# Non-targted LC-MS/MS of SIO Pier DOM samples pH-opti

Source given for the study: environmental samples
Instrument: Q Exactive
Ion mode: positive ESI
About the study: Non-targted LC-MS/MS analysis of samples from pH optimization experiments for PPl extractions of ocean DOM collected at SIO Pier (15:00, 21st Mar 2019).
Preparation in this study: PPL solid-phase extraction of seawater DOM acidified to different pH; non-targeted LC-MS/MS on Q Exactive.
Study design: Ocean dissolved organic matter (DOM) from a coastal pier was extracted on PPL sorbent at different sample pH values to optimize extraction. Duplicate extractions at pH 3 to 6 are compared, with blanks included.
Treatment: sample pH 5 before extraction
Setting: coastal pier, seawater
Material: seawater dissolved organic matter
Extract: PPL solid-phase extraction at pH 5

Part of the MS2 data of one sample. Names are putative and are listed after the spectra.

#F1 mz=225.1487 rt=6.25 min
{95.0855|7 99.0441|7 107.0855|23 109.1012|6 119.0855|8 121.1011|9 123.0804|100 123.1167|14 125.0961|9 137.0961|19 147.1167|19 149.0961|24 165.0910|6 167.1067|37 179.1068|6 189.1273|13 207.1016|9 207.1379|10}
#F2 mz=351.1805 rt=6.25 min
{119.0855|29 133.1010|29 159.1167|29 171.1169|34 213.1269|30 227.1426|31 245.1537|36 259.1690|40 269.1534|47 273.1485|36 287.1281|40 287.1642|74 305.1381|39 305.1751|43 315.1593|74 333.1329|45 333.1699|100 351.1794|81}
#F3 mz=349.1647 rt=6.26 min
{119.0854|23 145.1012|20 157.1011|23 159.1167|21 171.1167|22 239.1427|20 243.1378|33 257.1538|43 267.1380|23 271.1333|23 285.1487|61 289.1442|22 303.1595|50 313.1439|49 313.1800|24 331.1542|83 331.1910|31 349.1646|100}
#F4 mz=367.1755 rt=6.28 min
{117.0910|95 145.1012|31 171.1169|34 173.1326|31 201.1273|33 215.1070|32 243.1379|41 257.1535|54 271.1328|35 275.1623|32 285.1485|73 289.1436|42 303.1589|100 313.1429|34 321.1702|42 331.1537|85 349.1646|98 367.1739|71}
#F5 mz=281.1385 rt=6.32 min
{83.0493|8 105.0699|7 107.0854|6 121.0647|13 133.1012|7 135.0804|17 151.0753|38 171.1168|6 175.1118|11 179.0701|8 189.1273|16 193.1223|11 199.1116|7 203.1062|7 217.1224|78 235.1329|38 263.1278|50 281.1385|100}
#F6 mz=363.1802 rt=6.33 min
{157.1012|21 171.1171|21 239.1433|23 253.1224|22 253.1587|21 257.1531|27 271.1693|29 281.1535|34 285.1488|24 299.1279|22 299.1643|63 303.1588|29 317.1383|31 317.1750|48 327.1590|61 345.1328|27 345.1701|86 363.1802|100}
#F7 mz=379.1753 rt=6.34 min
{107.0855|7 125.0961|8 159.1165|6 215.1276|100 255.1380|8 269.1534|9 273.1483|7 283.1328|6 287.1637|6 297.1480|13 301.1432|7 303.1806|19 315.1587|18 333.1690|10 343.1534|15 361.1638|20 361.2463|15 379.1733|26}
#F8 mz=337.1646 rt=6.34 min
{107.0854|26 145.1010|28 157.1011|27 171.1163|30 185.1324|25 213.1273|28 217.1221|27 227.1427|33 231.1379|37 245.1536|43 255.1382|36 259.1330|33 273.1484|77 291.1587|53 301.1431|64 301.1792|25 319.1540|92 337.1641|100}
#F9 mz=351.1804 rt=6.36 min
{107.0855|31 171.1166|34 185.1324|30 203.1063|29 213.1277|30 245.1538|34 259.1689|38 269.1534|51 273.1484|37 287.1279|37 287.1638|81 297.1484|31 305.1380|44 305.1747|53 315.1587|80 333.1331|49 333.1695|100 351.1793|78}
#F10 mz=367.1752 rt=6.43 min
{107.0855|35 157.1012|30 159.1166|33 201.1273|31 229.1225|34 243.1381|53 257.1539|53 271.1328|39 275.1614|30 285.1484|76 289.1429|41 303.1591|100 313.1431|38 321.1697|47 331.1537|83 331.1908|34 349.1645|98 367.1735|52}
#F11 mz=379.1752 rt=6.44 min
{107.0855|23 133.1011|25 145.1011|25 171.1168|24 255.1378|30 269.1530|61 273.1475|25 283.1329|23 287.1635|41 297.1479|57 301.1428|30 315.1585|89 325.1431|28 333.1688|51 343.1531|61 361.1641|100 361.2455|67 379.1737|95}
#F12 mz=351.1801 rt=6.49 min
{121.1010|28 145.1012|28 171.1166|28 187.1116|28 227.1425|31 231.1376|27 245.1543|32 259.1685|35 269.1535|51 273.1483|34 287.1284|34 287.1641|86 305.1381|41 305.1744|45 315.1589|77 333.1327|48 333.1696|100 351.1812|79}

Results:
F1 (225.1487): Likely formula C13H20O3 ([M+H]+, ion C13H21O3+).
Assigned peaks: 207.1379 C13H19O2+; 189.1273 C13H17O+; 179.1068 C11H15O2+; 167.1067 C10H15O2+; 165.0910 C10H13O2+; 149.0961 C10H13O+; 147.1167 C11H15+; 137.0961 C9H13O+; 125.0961 C8H13O+; 123.1167 C9H15+; 123.0804 C8H11O+; 121.1011 C9H13+; 119.0855 C9H11+; 109.1012 C8H13+; 107.0855 C8H11+; 99.0441 C5H7O2+; 95.0855 C7H11+
F2 (351.1805): Likely formula C19H26O6 ([M+H]+, ion C19H27O6+).
Assigned peaks: 351.1794 C19H27O6+ precursor; 333.1699 C19H25O5+; 315.1593 C19H23O4+; 305.1751 C18H25O4+; 305.1381 C17H21O5+; 287.1642 C18H23O3+; 287.1281 C17H19O4+; 273.1485 C17H21O3+; 269.1534 C18H21O2+; 259.1690 C17H23O2+; 245.1537 C16H21O2+; 227.1426 C16H19O+; 213.1269 C15H17O+; 171.1169 C13H15+; 159.1167 C12H15+; 133.1010 C10H13+; 119.0855 C9H11+
F3 (349.1647): The ion is C19H25O6+.
Assigned peaks: 349.1646 C19H25O6+ precursor; 331.1542 C19H23O5+; 313.1439 C19H21O4+; 303.1595 C18H23O4+; 289.1442 C17H21O4+; 285.1487 C18H21O3+; 271.1333 C17H19O3+; 267.1380 C18H19O2+; 257.1538 C17H21O2+; 243.1378 C16H19O2+; 239.1427 C17H19O+; 171.1167 C13H15+; 159.1167 C12H15+; 157.1011 C12H13+; 145.1012 C11H13+; 119.0854 C9H11+
F4 (367.1755): The ion is C19H27O7+.
Assigned peaks: 367.1739 C19H27O7+ precursor; 349.1646 C19H25O6+; 331.1537 C19H23O5+; 321.1702 C18H25O5+; 313.1429 C19H21O4+; 303.1589 C18H23O4+; 289.1436 C17H21O4+; 285.1485 C18H21O3+; 271.1328 C17H19O3+; 257.1535 C17H21O2+; 243.1379 C16H19O2+; 215.1070 C14H15O2+; 201.1273 C14H17O+; 173.1326 C13H17+; 171.1169 C13H15+; 145.1012 C11H13+; 117.0910 C6H13O2+
F5 (281.1385): Likely formula C15H20O5 ([M+H]+, ion C15H21O5+). Confidence 0.93.
Assigned peaks: 281.1385 C15H21O5+ precursor; 263.1278 C15H19O4+; 235.1329 C14H19O3+; 217.1224 C14H17O2+; 203.1062 C13H15O2+; 199.1116 C14H15O+; 193.1223 C12H17O2+; 189.1273 C13H17O+; 179.0701 C10H11O3+; 175.1118 C12H15O+; 171.1168 C13H15+; 151.0753 C9H11O2+; 135.0804 C9H11O+; 133.1012 C10H13+; 121.0647 C8H9O+; 107.0854 C8H11+; 105.0699 C8H9+; 83.0493 C5H7O+
F6 (363.1802): Likely formula C20H26O6 ([M+H]+, ion C20H27O6+). Confidence 0.91.
Assigned peaks: 363.1802 C20H27O6+ precursor; 345.1701 C20H25O5+; 327.1590 C20H23O4+; 317.1750 C19H25O4+; 317.1383 C18H21O5+; 303.1588 C18H23O4+; 299.1643 C19H23O3+; 299.1279 C18H19O4+; 285.1488 C18H21O3+; 281.1535 C19H21O2+; 271.1693 C18H23O2+; 257.1531 C17H21O2+; 253.1587 C18H21O+; 253.1224 C17H17O2+; 239.1433 C17H19O+; 171.1171 C13H15+; 157.1012 C12H13+
F7 (379.1753): Likely formula C20H26O7 ([M+H]+, ion C20H27O7+).
Assigned peaks: 379.1733 C20H27O7+ precursor; 361.1638 C20H25O6+; 343.1534 C20H23O5+; 333.1690 C19H25O5+; 315.1587 C19H23O4+; 301.1432 C18H21O4+; 297.1480 C19H21O3+; 287.1637 C18H23O3+; 283.1328 C18H19O3+; 273.1483 C17H21O3+; 269.1534 C18H21O2+; 255.1380 C17H19O2+; 215.1276 C11H19O4+; 159.1165 C12H15+; 125.0961 C8H13O+; 107.0855 C8H11+
F8 (337.1646): Likely formula C18H24O6 ([M+H]+, ion C18H25O6+).
Assigned peaks: 337.1641 C18H25O6+ precursor; 319.1540 C18H23O5+; 301.1431 C18H21O4+; 291.1587 C17H23O4+; 273.1484 C17H21O3+; 259.1330 C16H19O3+; 255.1382 C17H19O2+; 245.1536 C16H21O2+; 231.1379 C15H19O2+; 227.1427 C16H19O+; 217.1221 C14H17O2+; 213.1273 C15H17O+; 185.1324 C14H17+; 171.1163 C13H15+; 157.1011 C12H13+; 145.1010 C11H13+; 107.0854 C8H11+
F9 (351.1804): Likely formula C19H26O6 ([M+H]+, ion C19H27O6+).
Assigned peaks: 351.1793 C19H27O6+ precursor; 333.1695 C19H25O5+; 315.1587 C19H23O4+; 305.1747 C18H25O4+; 305.1380 C17H21O5+; 297.1484 C19H21O3+; 287.1638 C18H23O3+; 287.1279 C17H19O4+; 273.1484 C17H21O3+; 269.1534 C18H21O2+; 259.1689 C17H23O2+; 245.1538 C16H21O2+; 213.1277 C15H17O+; 203.1063 C13H15O2+; 185.1324 C14H17+; 171.1166 C13H15+; 107.0855 C8H11+
F10 (367.1752): The ion is C19H27O7+.
Assigned peaks: 367.1735 C19H27O7+ precursor; 349.1645 C19H25O6+; 331.1537 C19H23O5+; 321.1697 C18H25O5+; 313.1431 C19H21O4+; 303.1591 C18H23O4+; 289.1429 C17H21O4+; 285.1484 C18H21O3+; 271.1328 C17H19O3+; 257.1539 C17H21O2+; 243.1381 C16H19O2+; 229.1225 C15H17O2+; 201.1273 C14H17O+; 159.1166 C12H15+; 157.1012 C12H13+; 107.0855 C8H11+
F11 (379.1752): Likely formula C20H26O7 ([M+H]+, ion C20H27O7+).
Assigned peaks: 379.1737 C20H27O7+ precursor; 361.1641 C20H25O6+; 343.1531 C20H23O5+; 333.1688 C19H25O5+; 325.1431 C20H21O4+; 315.1585 C19H23O4+; 301.1428 C18H21O4+; 297.1479 C19H21O3+; 287.1635 C18H23O3+; 283.1329 C18H19O3+; 273.1475 C17H21O3+; 269.1530 C18H21O2+; 255.1378 C17H19O2+; 171.1168 C13H15+; 145.1011 C11H13+; 133.1011 C10H13+; 107.0855 C8H11+
F12 (351.1801): Likely formula C19H26O6 ([M+H]+, ion C19H27O6+).
Assigned peaks: 351.1812 C19H27O6+ precursor; 333.1696 C19H25O5+; 315.1589 C19H23O4+; 305.1744 C18H25O4+; 305.1381 C17H21O5+; 287.1641 C18H23O3+; 287.1284 C17H19O4+; 273.1483 C17H21O3+; 269.1535 C18H21O2+; 259.1685 C17H23O2+; 245.1543 C16H21O2+; 231.1376 C15H19O2+; 227.1425 C16H19O+; 187.1116 C13H15O+; 171.1166 C13H15+; 145.1012 C11H13+; 121.1010 C9H13+
